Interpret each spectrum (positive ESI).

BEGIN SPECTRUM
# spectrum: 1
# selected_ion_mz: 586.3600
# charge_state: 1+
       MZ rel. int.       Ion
  70.0670        17
  86.0988        19
 110.0726         9
 120.0820         8 C8H10N+
 166.0904         7
 183.1488        38
 211.1451        56 C11H19N2O2+
 212.1480         9
 217.1301        10 C8H17N4O3+
 227.1012         7
 229.1543        16
 245.1285        19 C14H17N2O2+
 255.1115         7
 263.1385       100 C12H17N5O2+•
 264.1423        16
 324.2286        13 C17H30N3O3+
 344.1815         8
 586.3571        13 precursor
END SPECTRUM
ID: Likely formula C31H47N5O6 ([M+H]+, ion C31H48N5O6+). RT = 211 s.
Candidates for C31H47N5O6 [M+H]+, with the chance of each: CC(C)CC(N)C(=O)N1CCCC1C(=O)NC(CC(C)C)C(=O)N1CCCC1C(=O)NC(Cc1ccccc1)C(=O)O, p=0.27; CCC(C)C(NC(=O)C1CCCN1C(=O)C(N)CC(C)C)C(=O)N1CCCC1C(=O)NC(Cc1ccccc1)C(=O)O (in silico), p=0.06; CCC(C)C(N)C(=O)N1CCCC1C(=O)NC(CC(C)C)C(=O)N1CCCC1C(=O)NC(Cc1ccccc1)C(=O)O (in silico), p=0.03; other, p=0.64

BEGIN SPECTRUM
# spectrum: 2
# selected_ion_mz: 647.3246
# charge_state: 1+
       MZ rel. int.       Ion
  86.0973        11 C5H12N+
 148.0605         9 C5H10NO4+
 171.1137        30 C8H15N2O2+
 181.0970        36 C9H13N2O2+
 187.1443        11 C9H19N2O2+
 199.1086        55 C9H15N2O3+
 215.1401        19 C10H19N2O3+
 244.1286         8
 261.1443        36
 294.1809        22 C13H22N6O2+•
 312.1909        15
 369.1786        22 C16H25N4O6+
 387.1895        11 C16H27N4O7+
 441.2335         8
 459.2456       100
 460.2489        22
 482.2590        13
 647.3227        10 precursor
END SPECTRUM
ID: Likely formula C27H46N6O12 ([M+H]+, ion C27H47N6O12+). RT = 150 s

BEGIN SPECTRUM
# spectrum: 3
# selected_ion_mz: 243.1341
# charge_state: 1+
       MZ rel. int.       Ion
  84.0452       100 C4H6NO+ (C7H13NO3 lost)
  86.0971        67 C5H12N+ (C6H7NO4 lost)
 132.1022        22 C6H14NO2+ (C5H5NO2 lost)
 197.1286         6 C10H17N2O2+ (CH2O2 lost)
END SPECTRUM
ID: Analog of Pro-ile (CCC(C)C(NC(=O)C1CCCN1)C(=O)O); mass difference +13.9793, +O -H2. Likely C11H18N2O4, observed as [M+H]+. Suggests CH2 oxidized to a carbonyl. The scaffold is a hypothesis. RT = 158 s

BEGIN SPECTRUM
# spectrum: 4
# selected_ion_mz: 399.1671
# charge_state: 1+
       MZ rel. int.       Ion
 167.0611         5 C11H7N2+
 185.0715        34 C11H9N2O+
 186.0746         6
 195.0566         5 C12H7N2O+
 213.0667        26 C12H9N2O2+ (C8H14N2O3 lost)
 248.1191        11 C16H14N3+ (C4H9NO5 lost)
 249.1222         6
 266.1288       100 C16H16N3O+ (C4H7NO4 lost)
 267.1310        22
END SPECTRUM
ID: Likely formula C20H22N4O5 ([M+H]+, ion C20H23N4O5+). RT = 239 s.
Candidates for C20H22N4O5 [M+H]+, with the chance of each: CC(C)C(NC(=O)c1cc2c(cn1)[nH]c1ccccc12)C(=O)NC(CO)C(=O)O (in silico), p=0.21; other, p=0.79

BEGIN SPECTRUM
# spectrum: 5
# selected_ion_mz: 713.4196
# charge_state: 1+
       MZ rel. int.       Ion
  70.0666         7
  86.0976         8 C5H12N+
 129.1017        13
 198.1235        15
 217.1237         7 C14H17O2+
 226.1185        81 C8H14N6O2+•
 227.1233        12
 261.1496         8 C16H21O3+
 284.1251        10 C12H18N3O5+
 339.2042        30
 358.1623         7
 371.1920         7 C15H31O10+
 389.2037        12
 469.2285        10 C16H33N6O10+
 486.2558       100
 487.2574        25
 502.2492        10
 713.4193        82 precursor
END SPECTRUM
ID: Likely formula C32H56N8O10 ([M+H]+, ion C32H57N8O10+). RT = 154 s.
Candidates for C32H56N8O10 [M+H]+, with the chance of each: CC(C)CC(NC(=O)C(CCC(N)=O)NC(=O)C1CCCN1C(=O)C(NC(=O)C(N)CCCCN)C(C)C)C(=O)NC(CCC(=O)O)C(=O)O (in silico), p=0.08; CCC(C)C(NC(=O)C(CCC(N)=O)NC(=O)C1CCCN1C(=O)C(NC(=O)C(N)CCCCN)C(C)C)C(=O)NC(CCC(=O)O)C(=O)O (in silico), p=0.03; other, p=0.89

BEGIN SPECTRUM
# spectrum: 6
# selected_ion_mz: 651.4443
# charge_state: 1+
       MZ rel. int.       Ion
  70.0663        12  C4H8N+
  86.0974         9 C5H12N+
 169.1334         5 C9H17N2O+
 183.1492        79 C10H19N2O+
 184.1542         8
 211.1439       100
 212.1476        10
 229.1547        30 C11H21N2O3+
 231.1713        13 C11H23N2O3+
 244.1306         8 C10H18N3O4+
 306.2170         7
 310.2119         6
 324.2282        14
 328.2239        83 C16H30N3O4+
 329.2273        17
 421.2846         9
 441.3037         8 C17H41N6O7+
 651.4422        35 precursor
END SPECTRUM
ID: Likely formula C33H58N6O7 ([M+H]+, ion C33H59N6O7+). RT = 211 s

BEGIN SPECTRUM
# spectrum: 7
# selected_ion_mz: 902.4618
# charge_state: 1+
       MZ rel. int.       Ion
 120.0807         9 C8H10N+
 212.1037        43 C9H14N3O3+
 229.1552        93 C11H21N2O3+
 244.1292        16
 245.1288        11 C14H17N2O2+
 326.2074         9
 341.1842        16
 343.1959         9 C10H27N6O7+
 344.1826        20 C15H26N3O6+
 350.1351        27 C16H20N3O6+
 428.2131        25
 435.2266        14
 440.2515       100
 441.2534        27
 463.2206        14
 588.3022        11
 674.3124        10 C26H44N9O12+
 902.4635        35 precursor
END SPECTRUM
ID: Likely formula C42H63N9O13 ([M+H]+, ion C42H64N9O13+). RT = 190 s.
Candidates for C42H63N9O13 [M+H]+, with the chance of each: CCC(C)C(NC(=O)C1CCCN1C(=O)C(CC(N)=O)NC(=O)C1CCCN1C(=O)C(NC(=O)C(CC(=O)O)NC(=O)C(CO)NC(=O)C(N)Cc1ccccc1)C(C)CC)C(=O)O, p=0.28; other, p=0.72

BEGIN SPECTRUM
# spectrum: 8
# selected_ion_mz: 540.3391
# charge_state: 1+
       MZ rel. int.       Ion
  70.0663        15  C4H8N+
  86.0968        13 C5H12N+
 126.0544        10
 129.1030         8 C6H13N2O+
 183.1494        61 C10H19N2O+
 195.1128         7 C10H15N2O2+
 211.1450        58 C11H19N2O2+
 212.1466         8
 217.1194         6 C9H17N2O4+
 229.1541         8
 233.1499         9 C10H21N2O4+
 308.1962        11
 312.1922         6 C15H26N3O4+
 330.2033        29 C15H28N3O5+
 331.2069         6
 427.2554       100 C20H35N4O6+ (C6H11NO lost)
 428.2592        21
 540.3357        11 precursor
END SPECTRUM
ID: Likely formula C26H45N5O7 ([M+H]+, ion C26H46N5O7+). RT = 176 s.
Candidates for C26H45N5O7 [M+H]+, with the chance of each: CCC(C)C(N)C(=O)N1CCCC1C(=O)N1CCCC1C(=O)NC(CC(C)C)C(=O)NC(C(=O)O)C(C)O, p=0.46; CCC(C)C(N)C(=O)N1CCCC1C(=O)N1CCCC1C(=O)NC(C(=O)NC(C(=O)O)C(C)O)C(C)CC (in silico), p=0.04; CC(C)CC(N)C(=O)N1CCCC1C(=O)N1CCCC1C(=O)NC(CC(C)C)C(=O)NC(C(=O)O)C(C)O (in silico), p=0.03; other, p=0.47

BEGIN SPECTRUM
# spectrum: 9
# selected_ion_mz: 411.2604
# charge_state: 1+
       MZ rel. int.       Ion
  70.0665        21
  84.0808         6 C5H10N+
  86.0967        10 C5H12N+
  98.0965         7 C6H12N+
 112.1128        17 C7H14N+
 120.0812         7 C8H10N+
 129.1021         6 C6H13N2O+
 141.1390        12 C8H17N2+
 153.1023       100 C8H13N2O+
 154.1056        10
 169.1341        48 C9H17N2O+
 181.0972        31 C9H13N2O2+
 183.1481         9
 197.1291        32 C10H17N2O2+
 215.1389        70 C10H19N2O3+ (C10H16N2O2 lost)
 216.1414         7
 298.1765        36 C14H24N3O4+ (C6H11NO lost)
 299.1819         8
END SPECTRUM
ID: Likely formula C20H34N4O5 ([M+H]+, ion C20H35N4O5+). RT = 168 s

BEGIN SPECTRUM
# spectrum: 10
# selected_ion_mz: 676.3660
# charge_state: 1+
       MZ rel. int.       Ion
 136.0759        69 C8H10NO+
 155.0822       100 C7H11N2O2+
 181.0974        33 C9H13N2O2+
 183.1494        54 C10H19N2O+
 211.1459        37 C11H19N2O2+
 217.1335        24 C13H17N2O+
 229.1553        63 C11H21N2O3+
 240.1710        55 C12H22N3O2+
 244.1303        45 C10H18N3O4+
 245.1278        26 C12H15N5O+•
 266.1141        22 C12H16N3O4+
 268.1649        58
 292.1289        31 C12H16N6O3+•
 328.2246        45
 351.2035        28
 385.2452        76
 527.2828        33 C23H39N6O8+ (C9H11NO lost)
 676.3639        32 precursor
END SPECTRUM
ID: Likely formula C32H49N7O9 ([M+H]+, ion C32H50N7O9+). RT = 174 s

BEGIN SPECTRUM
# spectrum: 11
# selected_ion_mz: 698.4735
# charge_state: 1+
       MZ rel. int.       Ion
  83.0865         7  C6H11+
  95.0855        10  C7H11+
 120.9673        22
 121.1040         6
 135.1158         6
 164.0098        28 C2H8NNaO4P+
 182.0177         6
 237.2207         6 C14H30NaO+
 401.2071         6 C18H35NaO6P+
 524.4789         8
 535.4741        22 C34H63O4+ (C2H7NNaO4P lost)
 536.4774        16
 557.4539        35 C34H62NaO4+ (C2H8NO4P lost)
 558.4589        11
 561.4887       100 C34H66NaO4+ (C2H4NO4P lost)
 562.4918         9
 655.4300        15
 698.4765        20 precursor
END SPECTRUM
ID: [M+Na]+ of PE 31:1, C36H70NO8P. RT = 387 s

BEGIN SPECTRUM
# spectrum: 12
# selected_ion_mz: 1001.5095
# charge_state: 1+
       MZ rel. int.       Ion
 229.1543         6
 230.1141        11 C9H16N3O4+
 233.1288         3 C13H17N2O2+
 261.1226         3
 337.2235        15
 365.2183        21
 366.2219         4
 408.1919         3
 440.2529         4
 530.2969         3
 594.3243        37
 595.3276        11
 741.3961         7
 744.4076         5
 772.4027        14
 773.4075         7
 984.4822         4
1001.5098       100 precursor
END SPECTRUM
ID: Likely formula C50H68N10O12 ([M+H]+, ion C50H69N10O12+). RT = 193 s

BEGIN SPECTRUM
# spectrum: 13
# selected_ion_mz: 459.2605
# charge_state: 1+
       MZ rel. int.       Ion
  70.0662        25  C4H8N+
  86.0976        11 C5H12N+
  98.0607         8 C5H8NO+
 120.0806         5 C8H10N+
 126.0554        10 C6H8NO2+
 136.0756         6 C8H10NO+
 155.0809         6
 169.1344        30 C9H17N2O+
 183.1493         6 C10H19N2O+
 195.1122         5
 197.1288        18 C10H17N2O2+
 201.1222         5
 217.1337         6 C13H17N2O+
 229.1550         9 C11H21N2O3+
 263.1393       100 C14H19N2O3+ (C10H16N2O2 lost)
 264.1418        16
 360.1922        64 C19H26N3O4+ (C5H9NO lost)
 361.1951        13
END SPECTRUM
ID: Likely formula C24H34N4O5 ([M+H]+, ion C24H35N4O5+). RT = 177 s.
Candidates for C24H34N4O5 [M+H]+, with the chance of each: CC(C)C(N)C(=O)N1CCCC1C(=O)N1CCCC1C(=O)NC(Cc1ccccc1)C(=O)O (in silico), p=0.22; other, p=0.78

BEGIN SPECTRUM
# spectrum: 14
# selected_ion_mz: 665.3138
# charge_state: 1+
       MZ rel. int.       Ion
  86.0977         9 C5H12N+
 129.1028         4 C6H13N2O+
 136.0759        22 C8H10NO+
 187.0714         4 C7H11N2O4+
 201.1245        12 C9H17N2O3+
 203.1031       100 C8H15N2O4+
 204.1054        10
 207.1124         9
 229.1184        69 C10H17N2O4+
 230.1227         9
 244.1301         9 C10H18N3O4+
 300.1562        60 C13H22N3O5+
 301.1596        10
 358.1734         4
 366.1662         8
 435.2255        13
 463.2191         5
END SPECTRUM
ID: Likely formula C30H44N6O11 ([M+H]+, ion C30H45N6O11+). Class: Polypeptides. RT = 155 s.
Candidates for C30H44N6O11 [M+H]+, with the chance of each: CC(C)CC(N)C(=O)NC(CC(=O)O)C(=O)NC(C)C(=O)NC(Cc1ccc(O)cc1)C(=O)N1CCCC1C(=O)NC(CO)C(=O)O (in silico), p=0.10; other, p=0.90

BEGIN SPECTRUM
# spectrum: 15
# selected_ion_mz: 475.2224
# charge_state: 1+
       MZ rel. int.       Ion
  70.0665        26
  86.0973         8 C5H12N+
 110.0709         7 C5H8N3+
 120.0828         9
 129.1033        10 C6H13N2O+
 136.0757         7 C8H10NO+
 153.0651         6
 171.0767        31 C7H11N2O3+
 183.1495        18 C10H19N2O+
 211.1445         6 C11H19N2O2+
 217.1320         9
 219.0801        14 C8H15N2O3S+
 226.1212         6
 229.1553       100 C11H21N2O3+
 230.1598        14
 244.1318         6
 245.1280         5
 263.1395         8 C14H19N2O3+
END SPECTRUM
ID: Likely formula C20H34N4O7S ([M+H]+, ion C20H35N4O7S+). RT = 173 s

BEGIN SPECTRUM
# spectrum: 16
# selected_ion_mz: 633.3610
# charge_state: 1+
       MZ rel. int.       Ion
  70.0661        11  C4H8N+
  86.0976        12 C5H12N+
 130.0504        12 C5H8NO3+
 136.0767        18 C8H10NO+
 147.0765        62 C5H11N2O3+
 183.1494        86 C10H19N2O+
 184.1526        11
 211.1441        55 C11H19N2O2+
 215.1390        16 C10H19N2O3+
 217.1332        29 C11H15N5+•
 243.1344        19 C11H19N2O4+
 244.1305        15 C10H18N3O4+
 245.1284        17
 249.1602        19 C14H21N2O2+
 260.1608        32 C11H22N3O4+
 277.1537        11
 357.2135       100 C16H29N4O5+
 358.2167        20
END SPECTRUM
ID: Likely formula C31H48N6O8 ([M+H]+, ion C31H49N6O8+). Class: Polypeptides. RT = 169 s

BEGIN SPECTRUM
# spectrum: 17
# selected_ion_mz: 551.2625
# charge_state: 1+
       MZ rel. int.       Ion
 147.0811         4 C10H11O+
 213.0668         9 C12H9N2O2+
 229.1515         5
 244.1293        11 C10H18N3O4+
 280.1447       100 C17H18N3O+
 281.1483        33
 308.1379        32 C15H20N2O5+•
 309.1395         5
END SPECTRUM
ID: Likely formula C28H34N6O6 ([M+H]+, ion C28H35N6O6+). Class: Carboxylic acids and derivatives. RT = 248 s

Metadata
Organism: Escherichia coli
MS platform: impact HD
Preparation in this study: Dried culture extracted with methanol-water (4:1); UltiMate 3000 UPLC, Kinetex C18 1.7 um 50x2.1 mm column, Bruker maXis Impact Q-TOF, ESI positive mode.
Extract: methanol-water (4:1)
Title: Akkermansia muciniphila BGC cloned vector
